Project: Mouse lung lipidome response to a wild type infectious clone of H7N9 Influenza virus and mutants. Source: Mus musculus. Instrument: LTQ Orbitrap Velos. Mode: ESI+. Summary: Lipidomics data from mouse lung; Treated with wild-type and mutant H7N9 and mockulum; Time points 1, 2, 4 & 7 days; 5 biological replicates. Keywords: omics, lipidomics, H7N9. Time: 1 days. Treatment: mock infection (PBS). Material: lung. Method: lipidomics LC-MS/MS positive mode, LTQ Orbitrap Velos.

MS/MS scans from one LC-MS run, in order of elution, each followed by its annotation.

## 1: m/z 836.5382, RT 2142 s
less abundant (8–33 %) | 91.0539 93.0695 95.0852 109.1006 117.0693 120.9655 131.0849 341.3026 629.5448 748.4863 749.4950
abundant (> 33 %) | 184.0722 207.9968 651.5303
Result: PS 40:6, C46H78NO10P, [M+H]+; phosphatidylserine by its class-specific fragments.

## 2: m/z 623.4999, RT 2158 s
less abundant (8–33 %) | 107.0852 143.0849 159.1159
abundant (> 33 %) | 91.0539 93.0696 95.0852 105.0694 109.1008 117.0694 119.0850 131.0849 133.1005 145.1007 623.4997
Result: Likely formula C41H68O5 ([M+H-H2O]+, ion C41H67O4+). Likely class: Glycerolipids.

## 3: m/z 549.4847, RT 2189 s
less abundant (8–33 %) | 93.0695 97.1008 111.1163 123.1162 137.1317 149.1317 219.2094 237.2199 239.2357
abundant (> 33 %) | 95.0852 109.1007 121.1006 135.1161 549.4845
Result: Likely formula C35H66O5 ([M+H-H2O]+, ion C35H65O4+). Likely class: Glycerolipids.

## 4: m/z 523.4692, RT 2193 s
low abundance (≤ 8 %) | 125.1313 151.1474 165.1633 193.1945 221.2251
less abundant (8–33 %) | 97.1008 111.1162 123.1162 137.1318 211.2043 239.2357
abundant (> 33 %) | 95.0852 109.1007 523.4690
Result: Composition C33H63O4+; not identified further. Likely class: Glycerolipids.

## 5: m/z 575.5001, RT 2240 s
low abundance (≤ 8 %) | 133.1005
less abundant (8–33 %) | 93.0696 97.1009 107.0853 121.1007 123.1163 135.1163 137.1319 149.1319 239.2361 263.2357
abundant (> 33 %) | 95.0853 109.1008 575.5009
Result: Composition C37H67O4+; not identified further. Likely class: Glycerolipids.

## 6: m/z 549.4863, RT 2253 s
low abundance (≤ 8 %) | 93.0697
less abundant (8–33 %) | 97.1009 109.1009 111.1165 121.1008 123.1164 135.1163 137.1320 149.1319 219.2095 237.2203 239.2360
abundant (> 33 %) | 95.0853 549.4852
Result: Likely formula C35H66O5 ([M+H-H2O]+, ion C35H65O4+). Likely class: Glycerolipids.

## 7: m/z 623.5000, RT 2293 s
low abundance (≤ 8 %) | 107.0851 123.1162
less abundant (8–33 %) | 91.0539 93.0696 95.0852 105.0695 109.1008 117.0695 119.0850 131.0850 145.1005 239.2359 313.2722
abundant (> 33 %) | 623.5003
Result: Likely formula C41H68O5 ([M+H-H2O]+, ion C41H67O4+). Likely class: Glycerolipids.

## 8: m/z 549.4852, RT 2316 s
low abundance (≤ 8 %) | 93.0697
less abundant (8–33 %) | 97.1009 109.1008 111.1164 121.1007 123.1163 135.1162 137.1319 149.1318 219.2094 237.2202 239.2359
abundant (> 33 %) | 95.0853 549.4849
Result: Composition C35H65O4+; not identified further. Likely class: Glycerolipids.

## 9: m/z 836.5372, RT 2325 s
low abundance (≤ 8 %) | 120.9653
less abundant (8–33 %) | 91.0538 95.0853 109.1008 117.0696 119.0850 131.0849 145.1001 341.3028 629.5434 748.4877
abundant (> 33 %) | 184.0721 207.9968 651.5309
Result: Lipid: PS 40:6 (C46H78NO10P, [M+H]+).

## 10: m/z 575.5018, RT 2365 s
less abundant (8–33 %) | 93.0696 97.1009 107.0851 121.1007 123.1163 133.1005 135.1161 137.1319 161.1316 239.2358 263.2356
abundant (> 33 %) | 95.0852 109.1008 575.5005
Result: Likely formula C37H68O5 ([M+H-H2O]+, ion C37H67O4+). Likely class: Glycerolipids.

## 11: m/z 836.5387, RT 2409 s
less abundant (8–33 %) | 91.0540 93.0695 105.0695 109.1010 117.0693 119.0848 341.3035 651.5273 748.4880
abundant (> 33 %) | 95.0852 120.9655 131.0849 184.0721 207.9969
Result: [M+H]+ of PS 40:6, C46H78NO10P.

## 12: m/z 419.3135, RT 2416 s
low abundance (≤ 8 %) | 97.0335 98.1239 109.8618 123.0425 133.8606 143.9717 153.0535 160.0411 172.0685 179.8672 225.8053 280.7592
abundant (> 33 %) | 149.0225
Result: Composition C26H43O4+; not identified further. Likely class: Benzene and substituted derivatives.
Structure candidates for C26H42O4 [M+H]+, most likely first: 0.09 Diisononyl phthalate, CC(C)CCCCCCOC(=O)c1ccccc1C(=O)OCCCCCCC(C)C | 0.06 Octyl decyl phthalate, CCCCCCCCCCOC(=O)c1ccccc1C(=O)OCCCCCCCC | 0.04 1-O-dodecyl 2-O-(4-methylpentyl) benzene-1,2-dicarboxylate, CCCCCCCCCCCCOC(=O)c1ccccc1C(=O)OCCCC(C)C | 0.04 Dinonyl phthalate, CCCCCCCCCOC(=O)c1ccccc1C(=O)OCCCCCCCCC | 0.04 2-O-butan-2-yl 1-O-tetradecyl benzene-1,2-dicarboxylate, CCCCCCCCCCCCCCOC(=O)c1ccccc1C(=O)OC(C)CC | 0.73 none of these

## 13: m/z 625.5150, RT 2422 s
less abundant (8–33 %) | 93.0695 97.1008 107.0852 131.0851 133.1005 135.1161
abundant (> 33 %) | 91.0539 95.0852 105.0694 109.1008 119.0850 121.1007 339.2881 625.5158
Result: Likely formula C41H70O5 ([M+H-H2O]+, ion C41H69O4+). Likely class: Glycerolipids.

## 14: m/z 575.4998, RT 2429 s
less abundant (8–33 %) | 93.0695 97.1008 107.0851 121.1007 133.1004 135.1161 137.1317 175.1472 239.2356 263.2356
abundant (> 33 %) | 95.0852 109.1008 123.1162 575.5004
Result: Composition C37H67O4+; not identified further. Likely class: Glycerolipids.

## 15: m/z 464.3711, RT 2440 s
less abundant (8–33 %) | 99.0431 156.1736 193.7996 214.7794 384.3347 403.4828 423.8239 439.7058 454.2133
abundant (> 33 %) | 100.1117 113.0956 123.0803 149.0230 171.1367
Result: Composition C28H50NO4+; not identified further.

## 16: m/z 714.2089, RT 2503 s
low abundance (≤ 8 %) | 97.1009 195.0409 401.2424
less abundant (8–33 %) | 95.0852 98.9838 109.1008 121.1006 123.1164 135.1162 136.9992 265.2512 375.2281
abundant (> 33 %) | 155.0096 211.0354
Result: C26H41N3O18P+ fits the precursor and fragments; [M+H]+ of C26H40N3O18P. Structure not assigned.

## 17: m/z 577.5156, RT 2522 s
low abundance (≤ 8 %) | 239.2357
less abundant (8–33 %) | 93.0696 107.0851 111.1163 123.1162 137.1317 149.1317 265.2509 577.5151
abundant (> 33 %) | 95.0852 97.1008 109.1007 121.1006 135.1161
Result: Composition C37H69O4+; not identified further. Likely class: Glycerolipids.

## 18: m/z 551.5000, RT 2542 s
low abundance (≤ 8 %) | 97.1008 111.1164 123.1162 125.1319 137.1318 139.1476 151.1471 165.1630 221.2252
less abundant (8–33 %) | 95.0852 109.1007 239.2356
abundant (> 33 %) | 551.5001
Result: Composition C35H67O4+; not identified further. Likely class: Glycerolipids.

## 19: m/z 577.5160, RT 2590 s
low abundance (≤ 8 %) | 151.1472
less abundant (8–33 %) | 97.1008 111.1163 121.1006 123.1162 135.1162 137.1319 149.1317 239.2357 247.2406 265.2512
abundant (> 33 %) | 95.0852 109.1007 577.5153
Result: Composition C37H69O4+; not identified further. Likely class: Glycerolipids.

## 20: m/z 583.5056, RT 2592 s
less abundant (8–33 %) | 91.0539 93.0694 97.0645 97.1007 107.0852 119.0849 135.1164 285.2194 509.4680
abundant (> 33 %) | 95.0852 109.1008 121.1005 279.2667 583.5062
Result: Ion formula probably C39H67O3+.

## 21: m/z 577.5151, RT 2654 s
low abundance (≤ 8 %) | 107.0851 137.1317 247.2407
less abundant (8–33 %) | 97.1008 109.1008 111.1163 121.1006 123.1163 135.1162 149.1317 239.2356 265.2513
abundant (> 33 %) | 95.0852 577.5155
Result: Composition C37H69O4+; not identified further. Likely class: Glycerolipids.

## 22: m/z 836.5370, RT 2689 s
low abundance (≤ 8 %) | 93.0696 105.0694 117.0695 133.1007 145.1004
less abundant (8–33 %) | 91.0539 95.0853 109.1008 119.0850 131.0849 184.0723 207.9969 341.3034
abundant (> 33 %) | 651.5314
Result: Fragments are those of a phosphatidylserine. Mass fits PS 40:6, C46H78NO10P, as [M+H]+.

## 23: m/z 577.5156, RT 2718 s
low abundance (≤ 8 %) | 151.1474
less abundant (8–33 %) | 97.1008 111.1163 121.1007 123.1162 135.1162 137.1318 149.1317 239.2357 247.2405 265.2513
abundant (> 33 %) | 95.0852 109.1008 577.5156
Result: Composition C37H69O4+; not identified further. Likely class: Glycerolipids.

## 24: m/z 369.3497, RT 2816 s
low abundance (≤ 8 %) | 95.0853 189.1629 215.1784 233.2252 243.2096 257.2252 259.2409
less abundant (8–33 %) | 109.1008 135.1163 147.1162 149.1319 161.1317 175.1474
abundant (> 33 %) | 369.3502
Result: Composition C27H45+; not identified further. Likely class: Steroids and steroid derivatives.

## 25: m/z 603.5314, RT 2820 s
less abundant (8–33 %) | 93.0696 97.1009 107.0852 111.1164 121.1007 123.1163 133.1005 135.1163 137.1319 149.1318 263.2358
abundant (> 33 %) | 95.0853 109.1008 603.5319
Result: Likely formula C39H72O5 ([M+H-H2O]+, ion C39H71O4+). Likely class: Glycerolipids.

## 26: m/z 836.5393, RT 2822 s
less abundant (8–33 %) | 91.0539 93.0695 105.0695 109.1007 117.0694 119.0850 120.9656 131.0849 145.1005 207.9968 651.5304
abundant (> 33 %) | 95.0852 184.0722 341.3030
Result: [M+H]+ of PS 40:6, C46H78NO10P.

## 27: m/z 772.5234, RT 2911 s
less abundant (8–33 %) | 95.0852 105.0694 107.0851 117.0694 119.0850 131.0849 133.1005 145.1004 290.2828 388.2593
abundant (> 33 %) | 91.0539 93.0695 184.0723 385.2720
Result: Composition C45H75NO7P+; not identified further. Likely class: Glycerophospholipids.

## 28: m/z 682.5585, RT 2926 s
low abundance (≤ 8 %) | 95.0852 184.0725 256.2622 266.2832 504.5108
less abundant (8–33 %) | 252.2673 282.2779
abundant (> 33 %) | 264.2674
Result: Likely formula C40H77NO8 ([M+H-H2O]+, ion C40H76NO7+). Likely class: Sphingolipids.

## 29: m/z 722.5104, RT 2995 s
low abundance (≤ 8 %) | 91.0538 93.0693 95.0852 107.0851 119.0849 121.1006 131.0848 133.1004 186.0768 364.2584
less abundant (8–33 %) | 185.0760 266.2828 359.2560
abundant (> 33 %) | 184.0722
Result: Composition C41H73NO7P+; not identified further. Likely class: Glycerophospholipids.

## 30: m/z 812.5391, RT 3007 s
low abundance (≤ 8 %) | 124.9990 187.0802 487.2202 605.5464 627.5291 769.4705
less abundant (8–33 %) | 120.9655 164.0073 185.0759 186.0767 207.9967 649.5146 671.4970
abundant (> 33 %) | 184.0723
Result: Likely formula C44H78NO10P ([M+H]+, ion C44H79NO10P+). Likely class: Glycerophospholipids.

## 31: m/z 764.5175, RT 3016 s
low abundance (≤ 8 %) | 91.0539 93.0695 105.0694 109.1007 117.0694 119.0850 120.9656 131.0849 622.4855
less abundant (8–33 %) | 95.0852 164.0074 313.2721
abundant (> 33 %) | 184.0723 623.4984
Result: Composition C43H75NO8P+; not identified further. Likely class: Glycerophospholipids.

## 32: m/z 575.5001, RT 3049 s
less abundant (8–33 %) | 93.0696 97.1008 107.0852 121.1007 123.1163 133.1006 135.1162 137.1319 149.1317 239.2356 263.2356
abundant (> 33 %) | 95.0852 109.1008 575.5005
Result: Composition C37H67O4+; not identified further. Likely class: Glycerolipids.

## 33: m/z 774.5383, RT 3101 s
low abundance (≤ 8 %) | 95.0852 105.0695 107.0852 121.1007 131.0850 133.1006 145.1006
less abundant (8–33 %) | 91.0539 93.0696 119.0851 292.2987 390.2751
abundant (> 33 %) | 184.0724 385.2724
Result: Composition C45H77NO7P+; not identified further. Likely class: Glycerophospholipids.
